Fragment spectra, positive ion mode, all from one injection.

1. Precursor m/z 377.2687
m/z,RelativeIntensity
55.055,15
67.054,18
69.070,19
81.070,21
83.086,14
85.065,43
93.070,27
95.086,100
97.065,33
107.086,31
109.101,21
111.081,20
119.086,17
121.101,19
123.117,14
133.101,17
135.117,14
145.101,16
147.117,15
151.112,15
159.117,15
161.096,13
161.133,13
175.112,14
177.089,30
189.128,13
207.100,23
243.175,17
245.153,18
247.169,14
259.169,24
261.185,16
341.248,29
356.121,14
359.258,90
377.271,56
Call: Composition C23H37O4+; not identified further. Elutes at 4.6 min.
Peaks:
55.055: C4H7+
67.054: C5H7+
69.070: C5H9+
81.070: C6H9+
83.086: C6H11+
85.065: C5H9O+
93.070: C7H9+
95.086: C7H11+
97.065: C6H9O+
107.086: C8H11+
109.101: C8H13+
111.081: C7H11O+
119.086: C9H11+
123.117: C9H15+
133.101: C10H13+
135.117: C10H15+
145.101: C11H13+
147.117: C11H15+
151.112: C10H15O+
159.117: C12H15+
161.096: C11H13O+
161.133: C12H17+
175.112: C12H15O+
189.128: C13H17O+
243.175: C17H23O+
245.153: C16H21O2+
247.169: C16H23O2+
259.169: C17H23O2+
261.185: C17H25O2+
341.248: C23H33O2+ (2 H2O lost)
359.258: C23H35O3+ (H2O lost)
377.271: C23H37O4+ precursor

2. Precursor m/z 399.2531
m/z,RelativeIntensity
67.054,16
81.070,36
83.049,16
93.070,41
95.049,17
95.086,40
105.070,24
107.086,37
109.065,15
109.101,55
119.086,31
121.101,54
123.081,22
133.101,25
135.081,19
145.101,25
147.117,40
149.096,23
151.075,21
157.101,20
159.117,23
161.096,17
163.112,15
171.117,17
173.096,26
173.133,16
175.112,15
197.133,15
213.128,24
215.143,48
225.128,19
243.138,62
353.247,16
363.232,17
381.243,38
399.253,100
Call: Composition C25H35O4+; not identified further. Elutes at 4.6 min.
Peaks:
67.054: C5H7+
81.070: C6H9+
83.049: C5H7O+
93.070: C7H9+
95.049: C6H7O+
95.086: C7H11+
105.070: C8H9+
107.086: C8H11+
109.065: C7H9O+
109.101: C8H13+
119.086: C9H11+
123.081: C8H11O+
133.101: C10H13+
135.081: C9H11O+
145.101: C11H13+
147.117: C11H15+
149.096: C10H13O+
151.075: C9H11O2+
157.101: C12H13+
159.117: C12H15+
161.096: C11H13O+
163.112: C11H15O+
171.117: C13H15+
173.096: C12H13O+
173.133: C13H17+
175.112: C12H15O+
197.133: C15H17+
213.128: C15H17O+
215.143: C15H19O+
225.128: C16H17O+
243.138: C16H19O2+
353.247: C24H33O2+ (CH2O2 lost)
363.232: C25H31O2+ (2 H2O lost)
381.243: C25H33O3+ (H2O lost)
399.253: C25H35O4+ precursor

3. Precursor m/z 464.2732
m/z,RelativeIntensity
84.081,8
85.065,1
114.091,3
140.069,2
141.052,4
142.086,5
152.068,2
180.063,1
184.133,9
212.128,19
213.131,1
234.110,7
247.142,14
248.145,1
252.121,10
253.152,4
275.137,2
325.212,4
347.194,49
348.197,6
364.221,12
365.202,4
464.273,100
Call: Likely formula C22H39N3O6 ([M+Na]+, ion C22H39N3NaO6+). Elutes at 4.7 min.
Peaks:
84.081: C5H10N+
114.091: C6H12NO+
141.052: C5H10NaO3+
142.086: C7H12NO2+
184.133: C10H18NO2+
212.128: C11H18NO3+
234.110: C11H17NNaO3+
247.142: C12H20N2NaO2+
252.121: C11H19NNaO4+
253.152: C11H22N2NaO3+
275.137: C13H20N2NaO3+
325.212: C17H29N2O4+
347.194: C17H28N2NaO4+
364.221: C17H31N3NaO4+
464.273: C22H39N3NaO6+ precursor

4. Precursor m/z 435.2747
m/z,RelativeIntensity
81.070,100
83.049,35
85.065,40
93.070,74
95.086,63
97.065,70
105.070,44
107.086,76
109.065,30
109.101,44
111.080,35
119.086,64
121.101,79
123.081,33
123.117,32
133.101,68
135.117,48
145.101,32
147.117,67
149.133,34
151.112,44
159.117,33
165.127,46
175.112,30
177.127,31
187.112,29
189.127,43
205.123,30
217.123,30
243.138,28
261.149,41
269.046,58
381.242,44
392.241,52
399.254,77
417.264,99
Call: Composition C25H39O6+; not identified further. Elutes at 4.7 min.
Peaks:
81.070: C6H9+
83.049: C5H7O+
85.065: C5H9O+
93.070: C7H9+
95.086: C7H11+
97.065: C6H9O+
105.070: C8H9+
107.086: C8H11+
109.065: C7H9O+
109.101: C8H13+
111.080: C7H11O+
119.086: C9H11+
123.081: C8H11O+
123.117: C9H15+
133.101: C10H13+
135.117: C10H15+
145.101: C11H13+
147.117: C11H15+
149.133: C11H17+
151.112: C10H15O+
159.117: C12H15+
165.127: C11H17O+
175.112: C12H15O+
177.127: C12H17O+
187.112: C13H15O+
189.127: C13H17O+
205.123: C13H17O2+
217.123: C14H17O2+
243.138: C16H19O2+
261.149: C16H21O3+
381.242: C25H33O3+ (3 H2O lost)
399.254: C25H35O4+ (2 H2O lost)
417.264: C25H37O5+ (H2O lost)

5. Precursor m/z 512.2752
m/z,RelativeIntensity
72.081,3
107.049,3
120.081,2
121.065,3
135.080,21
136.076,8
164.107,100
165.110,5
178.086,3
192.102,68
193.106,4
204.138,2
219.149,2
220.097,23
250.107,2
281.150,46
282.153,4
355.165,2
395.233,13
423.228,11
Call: Likely formula C28H37N3O6 ([M+H]+, ion C28H38N3O6+). Elutes at 4.7 min.
Peaks:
135.080: C9H11O+
136.076: C8H10NO+
164.107: C10H14NO+
192.102: C11H14NO2+
220.097: C12H14NO3+
281.150: C14H21N2O4+
395.233: C24H31N2O3+
423.228: C25H31N2O4+ (C3H7NO2 lost)

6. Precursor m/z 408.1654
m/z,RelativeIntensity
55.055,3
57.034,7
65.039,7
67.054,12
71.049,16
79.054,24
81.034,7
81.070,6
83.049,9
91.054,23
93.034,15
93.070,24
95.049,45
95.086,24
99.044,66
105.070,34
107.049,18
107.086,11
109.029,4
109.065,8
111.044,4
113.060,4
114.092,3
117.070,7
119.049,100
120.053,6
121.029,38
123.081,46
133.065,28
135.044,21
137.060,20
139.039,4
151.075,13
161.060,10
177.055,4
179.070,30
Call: Likely formula C20H22O8 ([M+NH4]+, ion C20H26NO8+). Elutes at 4.7 min.
Peaks:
57.034: C3H5O+
65.039: C5H5+
67.054: C5H7+
71.049: C4H7O+
79.054: C6H7+
81.034: C5H5O+
81.070: C6H9+
83.049: C5H7O+
91.054: C7H7+
93.034: C6H5O+
93.070: C7H9+
95.049: C6H7O+
95.086: C7H11+
99.044: C5H7O2+
105.070: C8H9+
107.049: C7H7O+
107.086: C8H11+
109.065: C7H9O+
113.060: C6H9O2+
117.070: C9H9+
119.049: C8H7O+
121.029: C7H5O2+
123.081: C8H11O+
133.065: C9H9O+
135.044: C8H7O2+
137.060: C8H9O2+
151.075: C9H11O2+
161.060: C10H9O2+
177.055: C10H9O3+
179.070: C10H11O3+

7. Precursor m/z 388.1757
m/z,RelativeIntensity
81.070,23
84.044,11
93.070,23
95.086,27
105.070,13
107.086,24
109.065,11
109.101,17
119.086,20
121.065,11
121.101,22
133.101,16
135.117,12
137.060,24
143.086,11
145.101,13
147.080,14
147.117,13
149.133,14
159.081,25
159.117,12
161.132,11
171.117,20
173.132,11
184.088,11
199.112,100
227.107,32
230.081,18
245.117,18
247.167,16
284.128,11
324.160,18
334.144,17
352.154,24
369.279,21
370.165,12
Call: Likely formula C21H25NO6 ([M+H]+, ion C21H26NO6+). Elutes at 4.6 min.
Structure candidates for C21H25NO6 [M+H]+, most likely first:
0.19 CC=C(C=C(C)C=CC=CC=C(C)C(=O)C1C(=O)NC2(O)CCOC12)C(=O)O
0.04 CC=C(C=C(C)C=CC=CC=C(C)C(=O)C12OC1C(C)(O)NC2=O)C(=O)OC (in silico)
0.77 something else
Peaks:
81.070: C6H9+
84.044: C4H6NO+
93.070: C7H9+
95.086: C7H11+
105.070: C8H9+
107.086: C8H11+
109.065: C7H9O+
109.101: C8H13+
119.086: C9H11+
121.065: C8H9O+
133.101: C10H13+
135.117: C10H15+
137.060: C8H9O2+
143.086: C11H11+
145.101: C11H13+
147.080: C10H11O+
147.117: C11H15+
149.133: C11H17+
159.081: C11H11O+
159.117: C12H15+
161.132: C12H17+
171.117: C13H15+
173.132: C13H17+
184.088: C13H12O+•
199.112: C14H15O+
227.107: C15H15O2+
230.081: C13H12NO3+
245.117: C15H17O3+
284.128: C17H18NO3+
324.160: C20H22NO3+ (CH2O2 + H2O lost)
334.144: C21H20NO3+ (3 H2O lost)
352.154: C21H22NO4+ (2 H2O lost)
370.165: C21H24NO5+ (H2O lost)

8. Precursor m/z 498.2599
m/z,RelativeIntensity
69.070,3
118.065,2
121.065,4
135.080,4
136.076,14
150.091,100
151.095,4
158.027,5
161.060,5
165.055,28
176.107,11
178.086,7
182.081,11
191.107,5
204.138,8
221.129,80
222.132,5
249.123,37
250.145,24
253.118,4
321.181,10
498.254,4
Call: Likely formula C27H35N3O6 ([M+H]+, ion C27H36N3O6+). Likely class: Polypeptides. Elutes at 4.7 min.
Structure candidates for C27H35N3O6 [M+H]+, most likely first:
0.11 COc1ccc(CC(N)C(=O)NC(C)C(=O)NC(Cc2ccc(OCC=C(C)C)cc2)C(=O)O)cc1 (in silico)
0.89 something else
Peaks:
136.076: C8H10NO+
150.091: C9H12NO+
161.060: C10H9O2+
165.055: C9H9O3+
176.107: C11H14NO+
178.086: C10H12NO2+
182.081: C9H12NO3+
191.107: C12H15O2+
204.138: C13H18NO+
221.129: C12H17N2O2+
249.123: C13H17N2O3+
250.145: C14H20NO3+
253.118: C12H17N2O4+
321.181: C17H25N2O4+
498.254: C27H36N3O6+ precursor

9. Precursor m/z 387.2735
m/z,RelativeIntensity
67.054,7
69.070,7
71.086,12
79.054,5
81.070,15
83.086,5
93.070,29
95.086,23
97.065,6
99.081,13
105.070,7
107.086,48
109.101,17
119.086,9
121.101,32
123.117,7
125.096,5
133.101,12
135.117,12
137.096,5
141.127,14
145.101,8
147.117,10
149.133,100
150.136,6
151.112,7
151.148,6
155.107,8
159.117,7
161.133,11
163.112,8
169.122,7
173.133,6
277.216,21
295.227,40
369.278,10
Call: Ion formula probably C21H39O6+. Elutes at 4.7 min.
Peaks:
67.054: C5H7+
69.070: C5H9+
71.086: C5H11+
79.054: C6H7+
81.070: C6H9+
83.086: C6H11+
93.070: C7H9+
95.086: C7H11+
97.065: C6H9O+
99.081: C6H11O+
105.070: C8H9+
107.086: C8H11+
109.101: C8H13+
119.086: C9H11+
123.117: C9H15+
125.096: C8H13O+
133.101: C10H13+
135.117: C10H15+
137.096: C9H13O+
141.127: C9H17O+
145.101: C11H13+
147.117: C11H15+
149.133: C11H17+
151.112: C10H15O+
151.148: C11H19+
155.107: C9H15O2+
159.117: C12H15+
161.133: C12H17+
163.112: C11H15O+
169.122: C10H17O2+
173.133: C13H17+
277.216: C18H29O2+
295.227: C18H31O3+ (C3H8O3 lost)

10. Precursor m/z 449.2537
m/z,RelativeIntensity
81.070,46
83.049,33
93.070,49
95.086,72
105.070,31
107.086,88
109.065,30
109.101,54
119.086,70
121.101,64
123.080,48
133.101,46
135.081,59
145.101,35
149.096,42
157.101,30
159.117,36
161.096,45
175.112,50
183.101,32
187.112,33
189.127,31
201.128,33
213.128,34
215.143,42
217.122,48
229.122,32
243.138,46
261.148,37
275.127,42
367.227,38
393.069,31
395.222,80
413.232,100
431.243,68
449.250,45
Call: Composition C25H37O7+; not identified further. Elutes at 4.7 min.
Peaks:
81.070: C6H9+
83.049: C5H7O+
93.070: C7H9+
95.086: C7H11+
105.070: C8H9+
107.086: C8H11+
109.065: C7H9O+
109.101: C8H13+
119.086: C9H11+
123.080: C8H11O+
133.101: C10H13+
135.081: C9H11O+
145.101: C11H13+
149.096: C10H13O+
157.101: C12H13+
159.117: C12H15+
161.096: C11H13O+
175.112: C12H15O+
183.101: C10H15O3+
187.112: C13H15O+
189.127: C13H17O+
201.128: C14H17O+
213.128: C15H17O+
215.143: C15H19O+
217.122: C14H17O2+
229.122: C15H17O2+
243.138: C16H19O2+
261.148: C16H21O3+
275.127: C16H19O4+
367.227: C24H31O3+ (CH6O4 lost)
395.222: C25H31O4+ (3 H2O lost)
413.232: C25H33O5+ (2 H2O lost)
431.243: C25H35O6+ (H2O lost)
449.250: C25H37O7+ precursor

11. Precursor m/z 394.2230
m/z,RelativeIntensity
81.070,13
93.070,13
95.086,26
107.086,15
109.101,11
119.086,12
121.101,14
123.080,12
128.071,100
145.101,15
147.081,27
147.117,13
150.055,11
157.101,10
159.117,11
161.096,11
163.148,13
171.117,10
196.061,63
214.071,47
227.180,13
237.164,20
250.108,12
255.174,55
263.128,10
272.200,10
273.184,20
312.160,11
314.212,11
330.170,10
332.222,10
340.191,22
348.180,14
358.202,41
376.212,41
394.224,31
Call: Composition C21H32NO6+; not identified further. Elutes at 4.7 min.
Peaks:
81.070: C6H9+
93.070: C7H9+
95.086: C7H11+
107.086: C8H11+
109.101: C8H13+
119.086: C9H11+
123.080: C8H11O+
128.071: C6H10NO2+
145.101: C11H13+
147.081: C10H11O+
147.117: C11H15+
150.055: C8H8NO2+
157.101: C12H13+
159.117: C12H15+
161.096: C11H13O+
163.148: C12H19+
171.117: C13H15+
196.061: C9H10NO4+
214.071: C9H12NO5+
227.180: C17H23+
237.164: C18H21+
250.108: C13H16NO4+
255.174: C18H23O+
263.128: C15H19O4+
272.200: C18H26NO+
273.184: C18H25O2+
312.160: C19H22NO3+ (C2H10O3 lost)
314.212: C20H28NO2+ (CH4O4 lost)
330.170: C19H24NO4+ (C2H8O2 lost)
332.222: C20H30NO3+ (CH2O3 lost)
340.191: C21H26NO3+ (3 H2O lost)
348.180: C19H26NO5+ (C2H6O lost)
358.202: C21H28NO4+ (2 H2O lost)
376.212: C21H30NO5+ (H2O lost)
394.224: C21H32NO6+ precursor

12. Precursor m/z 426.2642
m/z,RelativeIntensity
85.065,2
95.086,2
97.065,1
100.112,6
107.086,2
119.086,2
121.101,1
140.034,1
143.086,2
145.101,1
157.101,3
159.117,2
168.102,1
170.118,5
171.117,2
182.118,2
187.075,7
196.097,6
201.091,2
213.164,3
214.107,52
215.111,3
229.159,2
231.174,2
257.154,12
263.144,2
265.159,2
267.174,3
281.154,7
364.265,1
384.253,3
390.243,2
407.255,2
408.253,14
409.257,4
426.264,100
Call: Composition C26H36NO4+; not identified further. Elutes at 4.7 min.
Peaks:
85.065: C5H9O+
100.112: C6H14N+
119.086: C9H11+
143.086: C11H11+
157.101: C12H13+
170.118: C9H16NO2+
182.118: C10H16NO2+
187.075: C12H11O2+
196.097: C10H14NO3+
213.164: C16H21+
214.107: C10H16NO4+
229.159: C16H21O+
257.154: C17H21O2+
267.174: C19H23O+
281.154: C19H21O2+
384.253: C24H34NO3+ (C2H2O lost)
390.243: C26H32NO2+ (2 H2O lost)
408.253: C26H34NO3+ (H2O lost)
426.264: C26H36NO4+ precursor

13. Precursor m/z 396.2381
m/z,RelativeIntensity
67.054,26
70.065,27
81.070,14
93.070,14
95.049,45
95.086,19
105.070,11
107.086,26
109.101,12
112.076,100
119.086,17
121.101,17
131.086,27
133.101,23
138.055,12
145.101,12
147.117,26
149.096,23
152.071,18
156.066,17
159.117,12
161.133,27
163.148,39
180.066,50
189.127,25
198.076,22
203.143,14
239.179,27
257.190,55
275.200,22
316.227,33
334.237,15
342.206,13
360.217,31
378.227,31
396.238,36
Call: Composition C21H34NO6+; not identified further. Elutes at 4.6 min.
Peaks:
67.054: C5H7+
70.065: C4H8N+
81.070: C6H9+
93.070: C7H9+
95.049: C6H7O+
95.086: C7H11+
105.070: C8H9+
107.086: C8H11+
109.101: C8H13+
112.076: C6H10NO+
119.086: C9H11+
131.086: C10H11+
133.101: C10H13+
138.055: C7H8NO2+
145.101: C11H13+
147.117: C11H15+
149.096: C10H13O+
152.071: C8H10NO2+
156.066: C7H10NO3+
159.117: C12H15+
161.133: C12H17+
163.148: C12H19+
180.066: C9H10NO3+
189.127: C13H17O+
198.076: C9H12NO4+
203.143: C14H19O+
239.179: C18H23+
257.190: C18H25O+
275.200: C18H27O2+
316.227: C20H30NO2+ (CH4O4 lost)
334.237: C20H32NO3+ (CH2O3 lost)
342.206: C21H28NO3+ (3 H2O lost)
360.217: C21H30NO4+ (2 H2O lost)
378.227: C21H32NO5+ (H2O lost)
396.238: C21H34NO6+ precursor

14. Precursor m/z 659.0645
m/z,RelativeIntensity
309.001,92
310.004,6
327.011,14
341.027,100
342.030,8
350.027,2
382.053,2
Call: Composition C30H20NaO16+; not identified further. Elutes at 4.6 min.
Peaks:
327.011: C14H8NaO8+
341.027: C15H10NaO8+

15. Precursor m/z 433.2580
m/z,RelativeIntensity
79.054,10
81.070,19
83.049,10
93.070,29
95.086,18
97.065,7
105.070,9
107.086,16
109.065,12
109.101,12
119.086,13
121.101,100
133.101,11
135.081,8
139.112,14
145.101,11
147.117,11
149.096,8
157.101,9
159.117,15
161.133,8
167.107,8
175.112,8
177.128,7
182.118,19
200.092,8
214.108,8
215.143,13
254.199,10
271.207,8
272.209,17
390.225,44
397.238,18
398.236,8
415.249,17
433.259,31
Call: Composition C25H37O6+; not identified further. Elutes at 4.8 min.
Peaks:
79.054: C6H7+
81.070: C6H9+
83.049: C5H7O+
93.070: C7H9+
95.086: C7H11+
97.065: C6H9O+
105.070: C8H9+
107.086: C8H11+
109.065: C7H9O+
109.101: C8H13+
119.086: C9H11+
133.101: C10H13+
135.081: C9H11O+
139.112: C9H15O+
145.101: C11H13+
147.117: C11H15+
149.096: C10H13O+
157.101: C12H13+
159.117: C12H15+
161.133: C12H17+
167.107: C10H15O2+
175.112: C12H15O+
177.128: C12H17O+
215.143: C15H19O+
397.238: C25H33O4+ (2 H2O lost)
415.249: C25H35O5+ (H2O lost)
433.259: C25H37O6+ precursor

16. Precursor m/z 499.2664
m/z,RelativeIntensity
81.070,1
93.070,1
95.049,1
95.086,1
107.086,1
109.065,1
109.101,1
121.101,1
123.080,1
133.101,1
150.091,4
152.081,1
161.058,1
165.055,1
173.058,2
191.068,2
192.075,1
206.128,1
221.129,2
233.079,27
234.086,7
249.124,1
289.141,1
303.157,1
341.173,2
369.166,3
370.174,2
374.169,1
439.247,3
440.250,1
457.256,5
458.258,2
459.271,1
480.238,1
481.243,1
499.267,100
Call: Likely formula C27H40O7 ([M+Na]+, ion C27H40NaO7+). Elutes at 4.7 min.
Peaks:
95.086: C7H11+
123.080: C8H11O+
161.058: C8H10NaO2+
173.058: C9H10NaO2+
191.068: C9H12NaO3+
233.079: C11H14NaO4+
234.086: C11H15NaO4+•
341.173: C19H26NaO4+
369.166: C20H26NaO5+
457.256: C25H38NaO6+ (C2H2O lost)
499.267: C27H40NaO7+ precursor

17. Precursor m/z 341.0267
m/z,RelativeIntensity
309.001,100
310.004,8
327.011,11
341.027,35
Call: Likely formula C15H10O8 ([M+Na]+, ion C15H10NaO8+). Elutes at 4.6 min.
Structure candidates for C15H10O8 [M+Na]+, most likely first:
0.24 Lateropyrone, COC(=O)c1oc(=O)c2c(O)c3c(=O)cc(C)oc3cc2c1O
0.15 4-O-Carbomethoxylamellicolic anhydride, COC(=O)c1c(O)c2c3c(c(O)cc(O)c3c1C)C(=O)OC2=O
0.61 something else
Peaks:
327.011: C14H8NaO8+ (CH2 lost)
341.027: C15H10NaO8+ precursor

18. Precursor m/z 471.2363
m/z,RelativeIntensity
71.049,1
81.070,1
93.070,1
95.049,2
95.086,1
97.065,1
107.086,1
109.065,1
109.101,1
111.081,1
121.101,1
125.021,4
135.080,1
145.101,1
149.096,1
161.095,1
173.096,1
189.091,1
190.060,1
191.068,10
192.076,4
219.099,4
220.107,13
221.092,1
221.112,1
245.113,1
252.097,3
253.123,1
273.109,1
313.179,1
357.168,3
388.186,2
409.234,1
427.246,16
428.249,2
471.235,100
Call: Likely formula C25H36O7 ([M+Na]+, ion C25H36NaO7+). Elutes at 4.7 min.
Peaks:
71.049: C4H7O+
81.070: C6H9+
93.070: C7H9+
95.049: C6H7O+
95.086: C7H11+
97.065: C6H9O+
107.086: C8H11+
109.065: C7H9O+
109.101: C8H13+
111.081: C7H11O+
125.021: C4H6NaO3+
135.080: C9H11O+
145.101: C11H13+
149.096: C10H13O+
161.095: C11H13O+
173.096: C12H13O+
189.091: C12H13O2+
191.068: C9H12NaO3+
219.099: C11H16NaO3+
253.123: C17H17O2+
273.109: C14H18NaO4+
313.179: C20H25O3+
357.168: C19H26NaO5+
388.186: C20H29NaO6+•
409.234: C24H34NaO4+ (CH2O3 lost)
427.246: C24H36NaO5+ (CO2 lost)
471.235: C25H36NaO7+ precursor

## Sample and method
Species: Alternaria
MS platform: Q Exactive
Study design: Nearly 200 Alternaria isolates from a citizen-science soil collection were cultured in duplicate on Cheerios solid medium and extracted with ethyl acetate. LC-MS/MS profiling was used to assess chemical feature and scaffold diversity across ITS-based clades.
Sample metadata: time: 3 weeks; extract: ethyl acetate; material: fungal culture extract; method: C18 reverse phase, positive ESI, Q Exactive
Study: Chemical and Genetic Fungal Diversity
Repository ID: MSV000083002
